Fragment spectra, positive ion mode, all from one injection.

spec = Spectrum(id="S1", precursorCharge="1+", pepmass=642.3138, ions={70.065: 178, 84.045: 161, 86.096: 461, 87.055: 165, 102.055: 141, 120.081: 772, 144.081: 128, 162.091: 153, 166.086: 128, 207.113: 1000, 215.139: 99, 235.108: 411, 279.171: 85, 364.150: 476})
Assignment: C32H44N5O9+; most likely C32H43N5O9 as [M+H]+. No structure assigned. Elutes at 292 s.
Peak formulas, by exact mass: m/z 364.150 C17H22N3O6+; m/z 279.171 C15H23N2O3+; m/z 235.108 C12H15N2O3+; m/z 215.139 C10H19N2O3+; m/z 207.113 C11H15N2O2+; m/z 166.086 C9H12NO2+; m/z 162.091 C10H12NO+; m/z 144.081 C10H10N+; m/z 120.081 C8H10N+; m/z 102.055 C4H8NO2+; m/z 87.055 C3H7N2O+; m/z 86.096 C5H12N+; m/z 84.045 C4H6NO+; m/z 70.065 C4H8N+

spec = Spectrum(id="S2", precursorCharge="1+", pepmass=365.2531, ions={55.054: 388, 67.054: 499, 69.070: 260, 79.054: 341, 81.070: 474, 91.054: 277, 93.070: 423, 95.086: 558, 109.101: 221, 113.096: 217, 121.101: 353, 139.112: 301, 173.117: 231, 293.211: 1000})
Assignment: C18H37O7+; most likely C18H36O7 as [M+H]+. No structure assigned. Elutes at 314 s.
Ranked candidates for C18H36O7 [M+H]+: CCCCCC(O)C(O)C(O)C(O)C(O)CCCCCCCC(=O)O (in silico) 8%; 9,10,12,13,18-pentahydroxyoctadecanoic acid, O=C(O)CCCCCCCC(O)C(O)CC(O)C(O)CCCCCO 4%; not listed 88%
Peak formulas, by exact mass: m/z 293.211 C18H29O3+ (H8O4 lost); m/z 173.117 C9H17O3+; m/z 139.112 C9H15O+; m/z 121.101 C9H13+; m/z 113.096 C7H13O+; m/z 109.101 C8H13+; m/z 95.086 C7H11+; m/z 93.070 C7H9+; m/z 91.054 C7H7+; m/z 81.070 C6H9+; m/z 79.054 C6H7+; m/z 69.070 C5H9+; m/z 67.054 C5H7+; m/z 55.054 C4H7+

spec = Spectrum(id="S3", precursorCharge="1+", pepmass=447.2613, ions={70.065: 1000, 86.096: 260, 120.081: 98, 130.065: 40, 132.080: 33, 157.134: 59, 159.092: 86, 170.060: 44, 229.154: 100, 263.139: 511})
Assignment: C23H35N4O5+; most likely C23H34N4O5 as [M+H]+. No structure assigned. Elutes at 270 s.
Peak formulas, by exact mass: m/z 263.139 C14H19N2O3+; m/z 229.154 C11H21N2O3+; m/z 170.060 C11H8NO+; m/z 159.092 C10H11N2+; m/z 157.134 C8H17N2O+; m/z 130.065 C9H8N+; m/z 120.081 C8H10N+; m/z 86.096 C5H12N+; m/z 70.065 C4H8N+

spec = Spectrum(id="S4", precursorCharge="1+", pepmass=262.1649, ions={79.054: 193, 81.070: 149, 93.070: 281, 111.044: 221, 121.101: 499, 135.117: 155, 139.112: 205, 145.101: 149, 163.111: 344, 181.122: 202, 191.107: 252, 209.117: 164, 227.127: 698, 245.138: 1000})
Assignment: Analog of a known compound (NC(CCCCCC(=O)O)CCCCC(=O)O); mass difference +15.9949, +O. (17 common, 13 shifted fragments) Formula C12H23NO5, [M+H]+. The link is tentative. Elutes at 295 s.
Peak formulas, by exact mass: m/z 245.138 C12H21O5+ (NH3 lost); m/z 227.127 C12H19O4+ (H2O + NH3 lost); m/z 209.117 C12H17O3+ (2 H2O + NH3 lost); m/z 191.107 C12H15O2+ (H9NO3 lost); m/z 181.122 C11H17O2+ (CH7NO3 lost); m/z 163.111 C11H15O+ (CH9NO4 lost); m/z 139.112 C9H15O+; m/z 121.101 C9H13+; m/z 111.044 C6H7O2+; m/z 93.070 C7H9+; m/z 81.070 C6H9+; m/z 79.054 C6H7+

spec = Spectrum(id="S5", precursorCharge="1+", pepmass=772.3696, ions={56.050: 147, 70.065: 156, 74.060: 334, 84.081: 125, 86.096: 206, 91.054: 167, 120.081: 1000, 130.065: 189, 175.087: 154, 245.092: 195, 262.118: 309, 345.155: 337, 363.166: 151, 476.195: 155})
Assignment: C37H54N7O9S+; most likely C37H53N7O9S as [M+H]+. No structure assigned. Elutes at 303 s.
Peak formulas, by exact mass: m/z 262.118 C13H16N3O3+; m/z 175.087 C10H11N2O+; m/z 130.065 C9H8N+; m/z 120.081 C8H10N+; m/z 91.054 C7H7+; m/z 86.096 C5H12N+; m/z 84.081 C5H10N+; m/z 74.060 C3H8NO+; m/z 70.065 C4H8N+; m/z 56.050 C3H6N+

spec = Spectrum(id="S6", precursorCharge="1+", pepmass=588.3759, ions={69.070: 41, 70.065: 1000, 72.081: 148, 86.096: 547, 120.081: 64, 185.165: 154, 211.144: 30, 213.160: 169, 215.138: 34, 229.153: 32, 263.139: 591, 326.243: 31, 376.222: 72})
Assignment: C31H50N5O6+; most likely C31H49N5O6 as [M+H]+. No structure assigned. Elutes at 302 s.
Peak formulas, by exact mass: m/z 376.222 C20H30N3O4+; m/z 263.139 C14H19N2O3+; m/z 213.160 C11H21N2O2+; m/z 185.165 C10H21N2O+; m/z 120.081 C8H10N+; m/z 86.096 C5H12N+; m/z 72.081 C4H10N+; m/z 70.065 C4H8N+; m/z 69.070 C5H9+

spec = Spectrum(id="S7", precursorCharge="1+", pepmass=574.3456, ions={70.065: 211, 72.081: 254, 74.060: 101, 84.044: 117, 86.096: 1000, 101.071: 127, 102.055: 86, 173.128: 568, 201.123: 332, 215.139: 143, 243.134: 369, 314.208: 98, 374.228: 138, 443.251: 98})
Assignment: C26H48N5O9+; most likely C26H47N5O9 as [M+H]+. No structure assigned. Elutes at 269 s.
Peak formulas, by exact mass: m/z 374.228 C17H32N3O6+; m/z 314.208 C15H28N3O4+; m/z 243.134 C11H19N2O4+; m/z 215.139 C10H19N2O3+; m/z 201.123 C9H17N2O3+; m/z 173.128 C8H17N2O2+; m/z 102.055 C4H8NO2+; m/z 101.071 C4H9N2O+; m/z 86.096 C5H12N+; m/z 84.044 C4H6NO+; m/z 74.060 C3H8NO+; m/z 72.081 C4H10N+; m/z 70.065 C4H8N+

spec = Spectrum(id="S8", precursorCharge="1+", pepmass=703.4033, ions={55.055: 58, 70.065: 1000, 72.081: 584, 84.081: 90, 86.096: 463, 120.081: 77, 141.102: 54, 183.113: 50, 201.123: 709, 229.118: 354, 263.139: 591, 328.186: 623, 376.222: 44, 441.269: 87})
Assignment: C35H55N6O9+; most likely C35H54N6O9 as [M+H]+. No structure assigned. Class: Polypeptides. Elutes at 305 s.
Peak formulas, by exact mass: m/z 441.269 C21H37N4O6+; m/z 376.222 C20H30N3O4+; m/z 328.186 C15H26N3O5+; m/z 263.139 C14H19N2O3+; m/z 229.118 C10H17N2O4+; m/z 201.123 C9H17N2O3+; m/z 183.113 C9H15N2O2+; m/z 141.102 C7H13N2O+; m/z 120.081 C8H10N+; m/z 86.096 C5H12N+; m/z 84.081 C5H10N+; m/z 72.081 C4H10N+; m/z 70.065 C4H8N+; m/z 55.055 C4H7+

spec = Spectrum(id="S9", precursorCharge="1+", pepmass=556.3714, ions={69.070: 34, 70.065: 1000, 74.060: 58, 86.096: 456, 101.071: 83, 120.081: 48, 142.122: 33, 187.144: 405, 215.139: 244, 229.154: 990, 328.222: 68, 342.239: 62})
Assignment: C27H50N5O7+; most likely C27H49N5O7 as [M+H]+. No structure assigned. Elutes at 284 s.
Peak formulas, by exact mass: m/z 342.239 C17H32N3O4+; m/z 328.222 C16H30N3O4+; m/z 229.154 C11H21N2O3+; m/z 215.139 C10H19N2O3+; m/z 187.144 C9H19N2O2+; m/z 120.081 C8H10N+; m/z 101.071 C4H9N2O+; m/z 86.096 C5H12N+; m/z 74.060 C3H8NO+; m/z 70.065 C4H8N+

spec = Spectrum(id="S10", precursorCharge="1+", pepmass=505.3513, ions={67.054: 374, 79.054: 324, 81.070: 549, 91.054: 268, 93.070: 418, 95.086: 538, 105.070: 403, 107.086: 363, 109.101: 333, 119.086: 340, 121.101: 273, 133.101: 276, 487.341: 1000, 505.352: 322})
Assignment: Ion formula C30H49O6+; adduct and structure open. Elutes at 391 s.
Peak formulas, by exact mass: m/z 505.352 C30H49O6+ (precursor); m/z 487.341 C30H47O5+ (H2O lost); m/z 133.101 C10H13+; m/z 121.101 C9H13+; m/z 119.086 C9H11+; m/z 109.101 C8H13+; m/z 107.086 C8H11+; m/z 105.070 C8H9+; m/z 95.086 C7H11+; m/z 93.070 C7H9+; m/z 91.054 C7H7+; m/z 81.070 C6H9+; m/z 79.054 C6H7+; m/z 67.054 C5H7+

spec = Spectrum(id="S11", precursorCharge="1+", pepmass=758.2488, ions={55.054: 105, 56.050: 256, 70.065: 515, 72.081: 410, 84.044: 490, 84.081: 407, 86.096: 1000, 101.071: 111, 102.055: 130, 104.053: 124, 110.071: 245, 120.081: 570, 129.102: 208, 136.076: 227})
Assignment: The ion is best explained as C25H48N3O21S+. Elutes at 315 s.
Peak formulas, by exact mass: m/z 136.076 C8H10NO+; m/z 129.102 C6H13N2O+; m/z 120.081 C8H10N+; m/z 110.071 C5H8N3+; m/z 104.053 C4H10NS+; m/z 102.055 C4H8NO2+; m/z 101.071 C4H9N2O+; m/z 86.096 C5H12N+; m/z 84.081 C5H10N+; m/z 84.044 C4H6NO+; m/z 72.081 C4H10N+; m/z 70.065 C4H8N+; m/z 56.050 C3H6N+; m/z 55.054 C4H7+

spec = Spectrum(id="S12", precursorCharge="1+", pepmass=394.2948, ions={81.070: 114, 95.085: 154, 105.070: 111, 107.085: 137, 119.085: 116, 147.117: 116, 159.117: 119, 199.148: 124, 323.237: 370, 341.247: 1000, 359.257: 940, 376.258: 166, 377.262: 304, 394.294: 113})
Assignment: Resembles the [M+NH4]+ spectrum of 12-Ketolithocholic acid (CC(CCC(=O)O)C1CCC2C3CCC4CC(O)CCC4(C)C3CC(=O)C12C, m/z 408.3108); the precursor differs by -CH2. (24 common, 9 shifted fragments) That gives C23H36O4 ([M+NH4]+). The formula is firmer than the structure. Elutes at 397 s.
Peak formulas, by exact mass: m/z 394.294 C23H40NO4+ (precursor); m/z 359.257 C23H35O3+ (H2O + NH3 lost); m/z 341.247 C23H33O2+ (2 H2O + NH3 lost); m/z 323.237 C23H31O+ (H9NO3 lost); m/z 199.148 C15H19+; m/z 159.117 C12H15+; m/z 147.117 C11H15+; m/z 119.085 C9H11+; m/z 107.085 C8H11+; m/z 105.070 C8H9+; m/z 95.085 C7H11+; m/z 81.070 C6H9+

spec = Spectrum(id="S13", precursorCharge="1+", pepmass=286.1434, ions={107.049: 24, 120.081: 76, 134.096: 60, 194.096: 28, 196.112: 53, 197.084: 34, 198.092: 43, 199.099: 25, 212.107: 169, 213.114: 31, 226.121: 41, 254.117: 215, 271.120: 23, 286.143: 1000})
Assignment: Ion formula C17H20NO3+; adduct and structure open. Elutes at 377 s.
Peak formulas, by exact mass: m/z 286.143 C17H20NO3+ (precursor); m/z 271.120 C16H17NO3+•; m/z 254.117 C16H16NO2+ (CH4O lost); m/z 213.114 C14H15NO+•; m/z 212.107 C14H14NO+ (C3H6O2 lost); m/z 199.099 C13H13NO+•; m/z 198.092 C13H12NO+ (C4H8O2 lost); m/z 197.084 C13H11NO+•; m/z 196.112 C14H14N+ (C3H6O3 lost); m/z 194.096 C14H12N+ (C3H8O3 lost); m/z 134.096 C9H12N+; m/z 120.081 C8H10N+; m/z 107.049 C7H7O+

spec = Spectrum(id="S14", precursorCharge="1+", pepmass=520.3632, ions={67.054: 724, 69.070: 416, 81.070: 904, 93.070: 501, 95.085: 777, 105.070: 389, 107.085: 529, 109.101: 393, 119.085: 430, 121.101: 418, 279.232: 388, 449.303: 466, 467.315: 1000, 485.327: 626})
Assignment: Ion formula C30H50NO6+; adduct and structure open. Elutes at 390 s.
Peak formulas, by exact mass: m/z 485.327 C30H45O5+ (H2O + NH3 lost); m/z 467.315 C30H43O4+ (2 H2O + NH3 lost); m/z 449.303 C30H41O3+ (H9NO3 lost); m/z 279.232 C18H31O2+; m/z 121.101 C9H13+; m/z 119.085 C9H11+; m/z 109.101 C8H13+; m/z 107.085 C8H11+; m/z 105.070 C8H9+; m/z 95.085 C7H11+; m/z 93.070 C7H9+; m/z 81.070 C6H9+; m/z 69.070 C5H9+; m/z 67.054 C5H7+

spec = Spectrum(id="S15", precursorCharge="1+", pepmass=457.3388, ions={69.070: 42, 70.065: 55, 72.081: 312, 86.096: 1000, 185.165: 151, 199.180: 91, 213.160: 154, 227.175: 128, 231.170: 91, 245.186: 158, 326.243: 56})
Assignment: C23H45N4O5+; most likely C23H44N4O5 as [M+H]+. No structure assigned. Elutes at 283 s.
Peak formulas, by exact mass: m/z 326.243 C17H32N3O3+; m/z 245.186 C12H25N2O3+; m/z 231.170 C11H23N2O3+; m/z 227.175 C12H23N2O2+; m/z 213.160 C11H21N2O2+; m/z 199.180 C11H23N2O+; m/z 185.165 C10H21N2O+; m/z 86.096 C5H12N+; m/z 72.081 C4H10N+; m/z 70.065 C4H8N+; m/z 69.070 C5H9+

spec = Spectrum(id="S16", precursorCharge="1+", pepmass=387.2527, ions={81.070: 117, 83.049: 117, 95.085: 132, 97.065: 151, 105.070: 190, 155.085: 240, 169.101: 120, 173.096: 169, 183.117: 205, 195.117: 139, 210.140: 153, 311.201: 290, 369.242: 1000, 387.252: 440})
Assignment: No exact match. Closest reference: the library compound, CC(CCC(=O)O)C1CCC2C3CC(=O)C4CC(O)CCC4(C)C3CCC12C ([M+H]+ 391.2843), shifted by -4.0313 (-H4). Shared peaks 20, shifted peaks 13. Ion C24H35O4+, neutral C24H34O4. The link is tentative. Elutes at 371 s.
Peak formulas, by exact mass: m/z 387.252 C24H35O4+ (precursor); m/z 369.242 C24H33O3+ (H2O lost); m/z 195.117 C15H15+; m/z 183.117 C14H15+; m/z 173.096 C12H13O+; m/z 169.101 C13H13+; m/z 155.085 C12H11+; m/z 105.070 C8H9+; m/z 95.085 C7H11+; m/z 83.049 C5H7O+; m/z 81.070 C6H9+

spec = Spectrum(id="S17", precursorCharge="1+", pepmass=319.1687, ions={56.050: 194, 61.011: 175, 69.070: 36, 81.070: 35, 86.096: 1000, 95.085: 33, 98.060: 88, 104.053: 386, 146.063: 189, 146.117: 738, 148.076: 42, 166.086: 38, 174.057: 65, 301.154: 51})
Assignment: C14H27N2O4S+; most likely C14H26N2O4S as [M+H]+. No structure assigned. Elutes at 315 s.
Ranked candidates for C14H26N2O4S [M+H]+: COC(=O)C(CC(C)C)NC(=O)C(CCSC)NC(C)=O (in silico) 20%; not listed 80%
Peak formulas, by exact mass: m/z 174.057 C7H12NO2S+; m/z 148.076 C9H10NO+; m/z 146.117 C7H16NO2+; m/z 146.063 C6H12NOS+; m/z 104.053 C4H10NS+; m/z 98.060 C5H8NO+; m/z 86.096 C5H12N+; m/z 61.011 C2H5S+; m/z 56.050 C3H6N+

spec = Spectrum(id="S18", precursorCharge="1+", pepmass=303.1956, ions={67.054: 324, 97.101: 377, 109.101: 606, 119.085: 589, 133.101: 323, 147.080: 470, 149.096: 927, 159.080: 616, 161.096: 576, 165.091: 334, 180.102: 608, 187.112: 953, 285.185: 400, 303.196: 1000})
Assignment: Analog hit: FA 18:4;O | [M+H-H2O]+ | delta +27.9949 | +CO. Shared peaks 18, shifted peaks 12. Ion formula C19H27O3+. Treat the relationship as a lead only. Elutes at 383 s.
Peak formulas, by exact mass: m/z 303.196 C19H27O3+ (precursor); m/z 285.185 C19H25O2+ (H2O lost); m/z 187.112 C13H15O+; m/z 165.091 C10H13O2+; m/z 161.096 C11H13O+; m/z 159.080 C11H11O+; m/z 149.096 C10H13O+; m/z 147.080 C10H11O+; m/z 133.101 C10H13+; m/z 119.085 C9H11+; m/z 109.101 C8H13+; m/z 97.101 C7H13+; m/z 67.054 C5H7+

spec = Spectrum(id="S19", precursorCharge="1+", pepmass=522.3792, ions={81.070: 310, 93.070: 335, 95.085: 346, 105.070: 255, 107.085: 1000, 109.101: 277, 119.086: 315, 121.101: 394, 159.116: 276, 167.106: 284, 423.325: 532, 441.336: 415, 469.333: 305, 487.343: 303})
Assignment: Ion formula C30H52NO6+; adduct and structure open. Class: Prenol lipids. Elutes at 386 s.
Peak formulas, by exact mass: m/z 487.343 C30H47O5+ (H2O + NH3 lost); m/z 469.333 C30H45O4+ (2 H2O + NH3 lost); m/z 441.336 C29H45O3+ (CH7NO3 lost); m/z 423.325 C29H43O2+ (CH9NO4 lost); m/z 167.106 C10H15O2+; m/z 159.116 C12H15+; m/z 121.101 C9H13+; m/z 119.086 C9H11+; m/z 109.101 C8H13+; m/z 107.085 C8H11+; m/z 105.070 C8H9+; m/z 95.085 C7H11+; m/z 93.070 C7H9+; m/z 81.070 C6H9+

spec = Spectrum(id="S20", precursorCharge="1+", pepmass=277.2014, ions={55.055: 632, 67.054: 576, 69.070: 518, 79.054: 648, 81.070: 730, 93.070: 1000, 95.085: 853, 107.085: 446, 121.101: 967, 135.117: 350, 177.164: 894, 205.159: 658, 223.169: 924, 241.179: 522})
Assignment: C14H29O5+; most likely C14H28O5 as [M+H]+. No structure assigned. Elutes at 298 s.
Peak formulas, by exact mass: m/z 241.179 C14H25O3+ (2 H2O lost); m/z 223.169 C14H23O2+ (3 H2O lost); m/z 205.159 C14H21O+ (H8O4 lost); m/z 177.164 C13H21+; m/z 135.117 C10H15+; m/z 121.101 C9H13+; m/z 107.085 C8H11+; m/z 95.085 C7H11+; m/z 93.070 C7H9+; m/z 81.070 C6H9+; m/z 79.054 C6H7+; m/z 69.070 C5H9+; m/z 67.054 C5H7+; m/z 55.055 C4H7+

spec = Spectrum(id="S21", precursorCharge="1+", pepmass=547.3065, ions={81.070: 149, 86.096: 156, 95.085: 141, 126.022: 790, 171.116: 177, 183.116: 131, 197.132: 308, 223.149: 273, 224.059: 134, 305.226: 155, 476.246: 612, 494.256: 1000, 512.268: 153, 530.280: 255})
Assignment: C26H47N2O8S+; most likely C26H43NO8S as [M+NH4]+. No structure assigned. Elutes at 303 s.
Ranked candidates for C26H43NO8S [M+NH4]+: CC(C=CC(=O)NCCS(=O)(=O)O)C1CCC2C3C(O)C(O)C4CC(O)CCC4(C)C3CC(O)C12C 20%; CC(CC(O)C(=O)NCCS(=O)(=O)O)C1CCC2C3C(=O)CC4CC(O)CCC4(C)C3CC(O)C12C (in silico) 5%; not listed 75%
Peak formulas, by exact mass: m/z 512.268 C26H42NO7S+ (H2O + NH3 lost); m/z 494.256 C26H40NO6S+ (2 H2O + NH3 lost); m/z 476.246 C26H38NO5S+ (H9NO3 lost); m/z 224.059 C7H14NO5S+; m/z 223.149 C17H19+; m/z 197.132 C15H17+; m/z 183.116 C14H15+; m/z 171.116 C13H15+; m/z 126.022 C2H8NO3S+; m/z 95.085 C7H11+; m/z 86.096 C5H12N+; m/z 81.070 C6H9+

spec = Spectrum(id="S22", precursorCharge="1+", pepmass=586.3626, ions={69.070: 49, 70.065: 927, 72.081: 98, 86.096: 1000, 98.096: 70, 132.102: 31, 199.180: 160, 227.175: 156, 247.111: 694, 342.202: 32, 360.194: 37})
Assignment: C28H52N5O6S+; most likely C28H51N5O6S as [M+H]+. No structure assigned. Elutes at 288 s.
Peak formulas, by exact mass: m/z 227.175 C12H23N2O2+; m/z 199.180 C11H23N2O+; m/z 98.096 C6H12N+; m/z 86.096 C5H12N+; m/z 72.081 C4H10N+; m/z 70.065 C4H8N+; m/z 69.070 C5H9+

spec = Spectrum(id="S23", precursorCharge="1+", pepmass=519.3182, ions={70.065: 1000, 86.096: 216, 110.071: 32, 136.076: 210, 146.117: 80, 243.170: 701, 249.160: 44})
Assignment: Ion formula C27H43N4O6+; adduct and structure open. Elutes at 290 s.
Peak formulas, by exact mass: m/z 249.160 C14H21N2O2+; m/z 243.170 C12H23N2O3+; m/z 146.117 C7H16NO2+; m/z 136.076 C8H10NO+; m/z 86.096 C5H12N+; m/z 70.065 C4H8N+

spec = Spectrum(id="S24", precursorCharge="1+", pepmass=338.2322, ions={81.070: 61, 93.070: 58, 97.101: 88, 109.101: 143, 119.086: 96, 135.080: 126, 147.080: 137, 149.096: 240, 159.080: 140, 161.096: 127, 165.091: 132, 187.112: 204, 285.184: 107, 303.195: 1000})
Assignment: Ion formula C19H32NO4+; adduct and structure open. Elutes at 383 s.
Peak formulas, by exact mass: m/z 303.195 C19H27O3+ (H2O + NH3 lost); m/z 285.184 C19H25O2+ (2 H2O + NH3 lost); m/z 165.091 C10H13O2+; m/z 161.096 C11H13O+; m/z 159.080 C11H11O+; m/z 149.096 C10H13O+; m/z 147.080 C10H11O+; m/z 135.080 C9H11O+; m/z 119.086 C9H11+; m/z 109.101 C8H13+; m/z 97.101 C7H13+; m/z 93.070 C7H9+; m/z 81.070 C6H9+

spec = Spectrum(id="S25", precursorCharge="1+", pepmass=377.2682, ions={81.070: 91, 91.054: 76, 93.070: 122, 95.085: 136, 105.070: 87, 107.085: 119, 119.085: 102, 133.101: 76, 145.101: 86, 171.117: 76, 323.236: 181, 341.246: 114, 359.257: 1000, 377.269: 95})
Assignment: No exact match. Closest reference: Deoxycholic acid, CC(CCC(=O)O)C1CCC2C3CCC4CC(O)CCC4(C)C3CC(O)C12C ([M+H-H2O]+ 375.2894), shifted by +1.9793 (+O -CH2). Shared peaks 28, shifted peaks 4. That gives C23H37O4+. The link is tentative. Elutes at 375 s.
Peak formulas, by exact mass: m/z 377.269 C23H37O4+ (precursor); m/z 359.257 C23H35O3+ (H2O lost); m/z 341.246 C23H33O2+ (2 H2O lost); m/z 323.236 C23H31O+ (3 H2O lost); m/z 171.117 C13H15+; m/z 145.101 C11H13+; m/z 133.101 C10H13+; m/z 119.085 C9H11+; m/z 107.085 C8H11+; m/z 105.070 C8H9+; m/z 95.085 C7H11+; m/z 93.070 C7H9+; m/z 91.054 C7H7+; m/z 81.070 C6H9+

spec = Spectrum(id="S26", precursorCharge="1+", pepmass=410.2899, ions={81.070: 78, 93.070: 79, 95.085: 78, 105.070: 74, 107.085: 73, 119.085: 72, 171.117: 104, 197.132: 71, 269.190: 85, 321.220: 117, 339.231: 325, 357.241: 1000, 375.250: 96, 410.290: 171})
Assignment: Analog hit: 3-Dehydrocholic acid | CC(CCC(=O)O)C1CCC2C3C(O)CC4CC(=O)CCC4(C)C3CC(O)C12C | [M+NH4]+ | delta -14.0157 | -CH2. 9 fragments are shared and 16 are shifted. That gives C23H36O5 ([M+NH4]+). The formula is firmer than the structure. Elutes at 344 s.
Peak formulas, by exact mass: m/z 410.290 C23H40NO5+ (precursor); m/z 357.241 C23H33O3+ (2 H2O + NH3 lost); m/z 339.231 C23H31O2+ (H9NO3 lost); m/z 321.220 C23H29O+ (H11NO4 lost); m/z 197.132 C15H17+; m/z 171.117 C13H15+; m/z 119.085 C9H11+; m/z 107.085 C8H11+; m/z 105.070 C8H9+; m/z 95.085 C7H11+; m/z 93.070 C7H9+; m/z 81.070 C6H9+

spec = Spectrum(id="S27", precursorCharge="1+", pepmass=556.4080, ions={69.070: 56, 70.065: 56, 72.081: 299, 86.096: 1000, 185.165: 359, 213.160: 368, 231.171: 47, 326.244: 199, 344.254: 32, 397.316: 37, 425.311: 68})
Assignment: C28H54N5O6+; most likely C28H53N5O6 as [M+H]+. No structure assigned. Elutes at 295 s.
Peak formulas, by exact mass: m/z 425.311 C22H41N4O4+; m/z 326.244 C17H32N3O3+; m/z 231.171 C11H23N2O3+; m/z 213.160 C11H21N2O2+; m/z 185.165 C10H21N2O+; m/z 86.096 C5H12N+; m/z 72.081 C4H10N+; m/z 70.065 C4H8N+; m/z 69.070 C5H9+

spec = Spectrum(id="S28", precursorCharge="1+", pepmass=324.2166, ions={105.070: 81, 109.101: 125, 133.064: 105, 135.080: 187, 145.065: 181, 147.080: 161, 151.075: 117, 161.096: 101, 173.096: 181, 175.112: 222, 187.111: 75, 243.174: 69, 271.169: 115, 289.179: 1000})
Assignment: C18H30NO4+; most likely C18H26O4 as [M+NH4]+. No structure assigned. Elutes at 369 s.
Peak formulas, by exact mass: m/z 289.179 C18H25O3+ (H2O + NH3 lost); m/z 271.169 C18H23O2+ (2 H2O + NH3 lost); m/z 243.174 C17H23O+ (CH7NO3 lost); m/z 175.112 C12H15O+; m/z 173.096 C12H13O+; m/z 161.096 C11H13O+; m/z 151.075 C9H11O2+; m/z 147.080 C10H11O+; m/z 145.065 C10H9O+; m/z 135.080 C9H11O+; m/z 133.064 C9H9O+; m/z 109.101 C8H13+; m/z 105.070 C8H9+

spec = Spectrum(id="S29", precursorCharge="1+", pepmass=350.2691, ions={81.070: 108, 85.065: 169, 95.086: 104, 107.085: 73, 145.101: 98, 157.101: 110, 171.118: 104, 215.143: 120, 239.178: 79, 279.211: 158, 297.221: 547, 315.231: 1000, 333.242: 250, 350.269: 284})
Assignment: Ion formula C21H36NO3+; adduct and structure open. Class: Steroids and steroid derivatives. Elutes at 378 s.
Peak formulas, by exact mass: m/z 350.269 C21H36NO3+ (precursor); m/z 333.242 C21H33O3+ (NH3 lost); m/z 315.231 C21H31O2+ (H2O + NH3 lost); m/z 297.221 C21H29O+ (2 H2O + NH3 lost); m/z 279.211 C21H27+ (H9NO3 lost); m/z 239.178 C18H23+; m/z 157.101 C12H13+; m/z 145.101 C11H13+; m/z 107.085 C8H11+; m/z 95.086 C7H11+; m/z 85.065 C5H9O+; m/z 81.070 C6H9+

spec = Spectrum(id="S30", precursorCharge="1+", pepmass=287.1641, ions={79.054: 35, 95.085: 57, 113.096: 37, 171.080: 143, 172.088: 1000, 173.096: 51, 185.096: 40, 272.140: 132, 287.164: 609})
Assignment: Best ion formula, uncertain: C18H23O3+. Elutes at 313 s.
Peak formulas, by exact mass: m/z 287.164 C18H23O3+ (precursor); m/z 272.140 C17H20O3+•; m/z 185.096 C13H13O+; m/z 173.096 C12H13O+; m/z 172.088 C12H12O+•; m/z 171.080 C12H11O+; m/z 95.085 C7H11+

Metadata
Sample origin: Mus musculus
Instrument: Q Exactive
Data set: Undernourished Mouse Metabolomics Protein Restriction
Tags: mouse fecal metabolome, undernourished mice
